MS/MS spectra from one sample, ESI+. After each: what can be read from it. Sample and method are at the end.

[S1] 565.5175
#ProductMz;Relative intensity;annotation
93.068;90;
95.084;113;C7H11+
107.085;120;C8H11+
109.100;222;C8H13+
111.078;93;
121.100;271;C9H13+
123.116;93;C9H15+
125.095;108;C8H13O+
129.093;90;
135.116;328;C10H15+
139.110;124;
149.131;282;C11H17+
151.147;111;C11H19+
153.127;215;C10H17O+
163.148;259;C12H19+
167.143;168;C11H19O+
177.163;178;C13H21+
181.159;110;C12H21O+
191.177;140;
195.172;94;
205.195;101;C15H25+
247.241;591;C18H31+
248.244;158;
265.252;999;C18H33O+
266.255;306;
283.263;143;C18H35O2+
529.496;168;C36H65O2+
530.496;102;
Interpretation: Ion formula C36H69O4+; adduct and structure open. Likely class: Fatty Acyls. (p = 1.00). Retention 11.6 min.

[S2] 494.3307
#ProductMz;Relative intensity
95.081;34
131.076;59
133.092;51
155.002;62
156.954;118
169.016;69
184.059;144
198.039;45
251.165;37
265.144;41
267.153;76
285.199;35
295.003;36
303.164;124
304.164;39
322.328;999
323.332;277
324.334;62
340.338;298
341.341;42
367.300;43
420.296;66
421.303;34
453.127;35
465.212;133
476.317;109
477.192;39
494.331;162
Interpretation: No annotation. Retention 10.4 min.

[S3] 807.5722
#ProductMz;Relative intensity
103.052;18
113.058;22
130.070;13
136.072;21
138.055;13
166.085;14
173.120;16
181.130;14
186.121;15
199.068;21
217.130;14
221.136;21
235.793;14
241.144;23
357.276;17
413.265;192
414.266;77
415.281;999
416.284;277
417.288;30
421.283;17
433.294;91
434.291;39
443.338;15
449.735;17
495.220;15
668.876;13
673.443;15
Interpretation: Ion formula C48H80NaO8+; adduct and structure open. Likely class: Steroids and steroid derivatives. (p = 1.00). Retention 8.0 min.

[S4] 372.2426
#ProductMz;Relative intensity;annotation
101.058;14;
129.092;13;
136.925;13;
139.052;15;
139.111;13;
141.082;16;
149.093;14;
155.000;18;
163.152;13;
165.008;13;
194.937;15;
209.155;16;
215.171;13;
227.196;14;
250.748;13;
251.150;21;
263.167;14;
275.032;12;
288.170;13;
305.101;12;
327.187;13;C23H23N2+
328.054;13;
344.171;13;
353.280;13;
356.211;169;C24H26N3+
357.217;67;
370.220;13;
372.243;999;C25H30N3+ precursor
Interpretation: Ion formula C25H30N3+; adduct and structure open. (p = 1.00). Retention 7.9 min.

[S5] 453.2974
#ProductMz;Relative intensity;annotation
94.990;13;
95.085;20;
109.101;26;
113.000;556;CH6O4P+
123.117;21;
169.026;939;C4H10O5P+
170.029;43;
187.037;72;C4H12O6P+
249.256;11;
267.266;19;
285.280;26;
341.306;999;C21H41O3+
342.308;196;
343.308;35;
Interpretation: Ion C22H46O7P+, likely [M+H]+ of C22H45O7P; structure open. Likely class: Glycerophospholipids. (p = 0.99). Retention 10.1 min.
Possible structures for C22H45O7P [M+H]+ (probability): CCCCCCCCCCCCCCCCCC(=O)OCC(O)COP(=O)(O)OC: 53%; CCCCCCCCCCCCCCCCCC(=O)OC(CO)COP(=O)(O)OC (in silico): 3%; not listed: 44%

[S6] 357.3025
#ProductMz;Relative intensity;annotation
93.069;84;C7H9+
95.085;376;C7H11+
97.064;280;C6H9O+
105.072;133;
107.087;330;
109.101;325;C8H13+
111.080;162;C7H11O+
113.095;87;
121.102;304;C9H13+
122.105;161;
123.114;252;
135.118;999;C10H15+
136.118;135;
149.135;219;
151.148;126;C11H19+
157.154;81;
161.137;89;
163.150;151;
165.165;125;
177.163;134;C13H21+
179.185;82;
181.167;82;
241.229;88;
247.242;440;C18H31+
248.244;108;
265.253;573;C18H33O+
266.258;234;
339.294;205;
Interpretation: C21H40O4, [M+H]+: MG 18:1 or an isomer (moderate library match). The chain is known only by its carbons and double bonds. Class: monoacylglycerol. Retention 10.8 min.

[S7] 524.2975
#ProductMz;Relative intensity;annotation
98.984;27;
106.049;15;
109.100;12;
111.118;11;
121.100;10;
124.999;46;C2H6O4P+
125.094;10;
135.117;11;
149.131;14;
155.009;78;C3H8O5P+
173.020;75;C3H10O6P+
184.073;999;C5H15NO4P+
185.078;76;
186.078;14;
260.051;24;
265.251;35;
306.280;13;
339.288;443;C21H39O3+
340.292;104;
341.291;18;
352.284;65;C21H38NO3+
353.288;12;
522.350;12;
Interpretation: Lipid LPS 18:1 (C24H46NO9P, [M+H]+); chains and positions are not fixed. (p = 0.99). Retention 8.8 min.

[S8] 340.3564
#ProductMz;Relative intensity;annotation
55.023;18;
95.088;21;
97.103;18;
99.081;38;
100.085;29;
105.032;21;
105.063;19;
116.965;21;
132.002;19;
151.053;21;
155.094;19;
155.142;999;C10H19O+
156.146;107;
165.069;22;
170.920;23;
174.982;19;
179.086;43;
180.978;24;
184.209;28;
186.220;192;C12H28N+
187.226;57;
200.074;21;
200.200;29;
202.069;19;
257.095;30;
279.228;18;
311.053;19;
340.357;533;C22H46NO+ precursor
Interpretation: Ion formula C22H46NO+; adduct and structure open. (p = 0.97). Retention 8.8 min.

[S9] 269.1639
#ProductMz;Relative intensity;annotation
104.925;100;
121.068;98;
122.094;97;
128.959;122;
134.060;157;C8H8NO+
136.084;111;
136.927;100;
141.000;91;
141.052;107;
146.999;113;
148.075;999;C9H10NO+
153.090;107;
161.132;108;C12H17+
183.011;94;
194.911;104;
210.047;89;
210.089;149;
213.106;101;
224.107;100;C15H14NO+
225.205;111;
232.018;97;
237.136;249;C16H17N2+
241.848;89;
253.133;161;C16H17N2O+
254.139;229;
254.184;100;
259.059;130;
269.164;237;C17H21N2O+ precursor
Interpretation: Ion C17H21N2O+, likely [M+H]+ of C17H20N2O; structure open. Likely class: Benzene and substituted derivatives. (p = 0.90). Retention 7.6 min.
Possible structures for C17H20N2O [M+H]+ (probability): Michler`s ketone, CN(C)c1ccc(C(=O)c2ccc(N(C)C)cc2)cc1: 38%; not listed: 62%

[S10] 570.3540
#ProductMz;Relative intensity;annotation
102.066;87;
104.107;217;C5H14NO+
116.871;88;
124.996;136;
133.087;224;
139.050;79;
145.954;85;
155.099;120;
166.063;111;C5H13NO3P+
166.091;77;
184.073;999;C5H15NO4P+
201.163;92;C15H21+
216.939;86;
220.038;81;
222.146;77;
258.110;131;
339.294;80;
362.069;83;
374.897;81;
425.217;91;
427.947;77;
450.191;97;
463.219;118;
481.229;108;
509.269;107;
516.315;102;
552.344;79;C30H51NO6P+
570.350;217;C30H53NO7P+ precursor
Interpretation: lysophosphatidylcholine; LPC 22:5; C30H52NO7P; [M+H]+. Retention 8.8 min.

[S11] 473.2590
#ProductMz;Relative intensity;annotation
94.078;26;
95.084;51;
107.084;58;
109.099;80;
112.997;37;
121.099;71;
134.981;528;CH5NaO4P+
135.114;87;
136.120;39;
136.928;26;
139.110;57;
149.130;49;
185.158;26;
209.019;62;
247.236;35;
265.248;101;C16H34NaO+
265.310;26;
331.183;34;
339.193;35;
339.285;999;C19H40NaO3+
340.288;161;
361.263;52;
379.279;72;C21H40NaO4+
415.189;29;
449.157;28;
455.255;37;
457.197;28;
473.257;407;C22H43NaO7P+ precursor
Interpretation: Ion C22H43NaO7P+, likely [M+Na]+ of C22H43O7P; structure open. Likely class: Glycerophospholipids. (p = 0.91). Retention 9.5 min.
Possible structures for C22H43O7P [M+Na]+ (probability): CCCCCCCCC=CCCCCCCCC(=O)OCC(O)COP(=O)(O)OC: 30%; CCCCCCCCC=CCCCCCCCC(=O)OC(CO)COP(=O)(O)OC: 11%; not listed: 59%

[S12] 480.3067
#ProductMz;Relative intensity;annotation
95.085;62;C7H11+
97.101;55;C7H13+
98.982;56;
104.107;203;C5H14NO+
109.100;62;C8H13+
124.013;40;
125.000;104;C2H6O4P+
149.095;38;
149.131;42;C11H17+
151.014;38;
155.009;91;C3H8O5P+
163.144;49;
165.088;41;
166.063;72;C5H13NO3P+
173.019;55;C3H10O6P+
174.136;40;
181.024;162;C5H10O5P+
184.072;438;C5H15NO4P+
240.099;148;C8H19NO5P+
265.252;66;C18H33O+
266.256;48;
290.161;38;
308.292;249;C20H38NO+
309.298;51;
339.288;999;C21H39O3+
340.293;254;
341.302;77;C21H41O3+
475.217;42;
Interpretation: Ion formula C23H47NO7P+; adduct and structure open. Likely class: Glycerophospholipids. (p = 1.00). Retention 8.9 min.

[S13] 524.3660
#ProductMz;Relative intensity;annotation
104.105;171;C5H14NO+
105.108;12;
124.998;55;
166.061;15;
184.072;999;C5H15NO4P+
185.074;68;
186.076;11;
258.107;32;
341.301;38;
506.354;52;
507.356;12;
524.365;177;C26H55NO7P+ precursor
Interpretation: Ion formula C26H55NO7P+; adduct and structure open. Likely class: Glycerophospholipids. (p = 1.00). Retention 9.4 min.

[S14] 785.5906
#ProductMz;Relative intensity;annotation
135.113;20;
149.131;29;
161.131;26;
167.105;23;
175.149;20;
181.122;32;
189.164;28;
195.139;37;
201.163;22;
203.177;25;
209.151;18;
215.178;39;
221.152;33;
229.156;20;
229.193;35;
243.210;43;C18H27+
247.172;24;
261.185;20;
275.199;25;
321.255;31;
339.269;113;C24H35O+
340.273;43;
355.266;18;
357.278;999;C24H37O2+
358.281;312;
359.286;44;
375.287;45;C24H39O3+
393.294;23;
Interpretation: Ion formula C48H81O8+; adduct and structure open. Likely class: Steroids and steroid derivatives. (p = 1.00). Retention 8.0 min.
Possible structures for C24H40O4 [2M+H]+ (probability): ChenoDeoxyCholic acid, CC(CCC(=O)O)C1CCC2C3C(O)CC4CC(O)CCC4(C)C3CCC12C: 30%; Hyodeoxycholic acid, CC(CCC(=O)O)C1CCC2C3CC(O)C4CC(O)CCC4(C)C3CCC12C: 6%; not listed: 64%

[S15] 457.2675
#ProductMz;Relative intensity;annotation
89.054;34;
97.064;38;C6H9O+
113.000;88;
114.968;32;
118.921;57;
120.077;33;
121.099;35;
134.981;112;CH5NaO4P+
141.125;55;
150.946;88;
152.056;43;
165.039;33;
175.011;32;C4H9NaO4P+
186.971;39;
191.007;460;C4H9NaO5P+
192.015;34;
193.090;32;
215.185;36;
230.913;35;
258.113;35;
355.240;41;C20H36O3P+
363.287;113;C21H40NaO3+
365.298;54;C21H42NaO3+
366.308;63;
371.180;34;
444.062;36;
451.207;49;
457.268;999;C22H43NaO6P+ precursor
Interpretation: Ion formula C22H43NaO6P+; adduct and structure open. Another ion of the same compound would help confirm this. (p = 0.91). Retention 10.0 min.

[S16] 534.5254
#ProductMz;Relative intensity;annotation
109.102;98;C8H13+
162.048;92;
170.057;98;
179.011;109;
179.107;83;C11H15O2+
184.890;150;
186.904;81;
227.089;89;
237.930;87;
245.804;89;
245.841;84;
252.280;84;
258.114;106;
264.150;110;
264.268;999;C18H34N+
265.274;135;
270.000;95;
270.284;99;
278.285;112;C19H36N+
282.282;144;
312.166;83;
332.246;93;
349.233;83;
447.343;96;
450.400;86;
489.475;98;
492.514;101;C33H66NO+
531.832;92;
Interpretation: ceramide; Cer 18:1;O2/17:0; C35H69NO3; [M+H-H2O]+. Double-bond positions are not determined. Retention 14.0 min.

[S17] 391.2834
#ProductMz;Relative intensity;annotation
105.068;176;
119.087;242;
121.103;210;
127.075;178;
131.086;195;C10H11+
133.102;263;
143.032;168;
145.101;999;C11H13+
147.115;197;C11H15+
149.131;473;C11H17+
159.116;268;C12H15+
161.132;270;C12H17+
185.132;178;C14H17+
187.148;173;C14H19+
199.148;370;C15H19+
201.162;515;C15H21+
209.134;194;
213.163;192;C16H21+
215.098;197;
215.176;524;
227.149;170;
227.177;258;C17H23+
297.220;176;
309.259;849;C23H33+
310.262;331;
327.266;189;C23H35O+
337.254;276;C24H33O+
355.262;757;C24H35O2+
Interpretation: [M+H]+ of C24H38O4. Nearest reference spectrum 12-Ketolithocholic acid, CC(CCC(=O)O)C1CCC2C3CCC4CC(O)CCC4(C)C3CC(=O)C12C; the fit is partial, so an isomer is as likely. Compound class: Lipids and lipid-like molecules / Steroids and steroid derivatives. Retention 7.5 min.

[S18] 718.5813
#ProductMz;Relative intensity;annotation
119.071;54;
124.087;50;
141.130;61;
184.074;139;C12H10NO+
184.891;80;
185.976;50;
202.002;53;
202.901;49;
254.247;66;C16H32NO+
260.973;54;
264.267;71;C18H34N+
266.283;119;C18H36N+
267.288;48;
272.258;108;C16H34NO2+
282.275;79;
284.295;279;C18H38NO+
287.268;49;
344.870;49;
374.983;54;
385.042;57;
468.558;54;
510.531;50;
520.507;68;C34H66NO2+
538.518;999;C34H68NO3+
539.522;191;
540.516;60;C37H66NO+
556.530;218;C34H70NO4+
557.540;131;
Interpretation: Ion C40H80NO9+, likely [M+H]+ of C40H79NO9; structure open. Likely class: Sphingolipids. (p = 0.93). Retention 12.9 min.

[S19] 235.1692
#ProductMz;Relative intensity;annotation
77.937;35;
91.059;40;
97.894;37;
107.049;100;C7H7O+
115.054;31;
116.058;31;
119.047;35;
119.083;34;
123.042;127;
129.068;30;
130.077;33;
135.079;66;C9H11O+
136.085;41;
149.936;33;
168.922;38;
169.108;33;
175.098;31;
177.089;34;
178.094;34;
179.106;838;C11H15O2+
179.143;44;C12H19O+
180.112;110;
181.109;50;
202.131;37;
205.922;36;
207.117;74;
219.136;54;C14H19O2+
235.169;999;C15H23O2+ precursor
Interpretation: Ion C15H23O2+, likely [M+H]+ of C15H22O2; structure open. (p = 0.93). Retention 8.8 min.

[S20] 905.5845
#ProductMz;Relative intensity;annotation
112.999;19;
134.980;12;
169.025;227;C4H10O5P+
187.036;43;C4H12O6P+
267.267;22;
285.275;29;
341.304;999;C21H41O3+
342.307;217;
343.309;35;
435.285;72;
436.291;19;
457.269;34;
475.278;85;
Interpretation: Ion formula C44H91O14P2+; adduct and structure open. (p = 0.92). Retention 10.1 min.
Possible structures for C22H45O7P [2M+H]+ (probability): CCCCCCCCCCCCCCCCCC(=O)OCC(O)COP(=O)(O)OC: 30%; CCCCCCCCCCCCCCCCCC(=O)OC(CO)COP(=O)(O)OC (in silico): 3%; not listed: 67%

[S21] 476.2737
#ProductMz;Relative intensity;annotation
104.110;50;
120.967;73;C2H2O4P+
136.936;38;
176.993;56;
184.074;63;
195.003;185;
237.834;40;
308.942;45;
313.274;374;C19H37O3+
335.255;44;C19H36NaO3+
337.279;44;
353.269;40;
369.133;41;
375.160;37;
393.170;42;
405.164;53;
406.161;43;
415.221;124;C19H37NaO6P+
423.164;39;
431.181;47;
431.498;37;
433.231;999;C19H39NaO7P+
434.232;185;
435.236;73;
449.189;86;
457.192;43;
467.200;38;
476.272;93;C21H44NNaO7P+ precursor
Interpretation: C21H44NO7P, [M+Na]+: LPE 16:0 or an isomer (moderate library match). Compound class: lysophosphatidylethanolamine. Retention 8.7 min.

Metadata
Species: Homo sapiens
MS platform: maXis
Material: gastrointestinal mucosal biopsy or stool
Method: aqueous extract, maXis
Dataset: Human dataset
MassIVE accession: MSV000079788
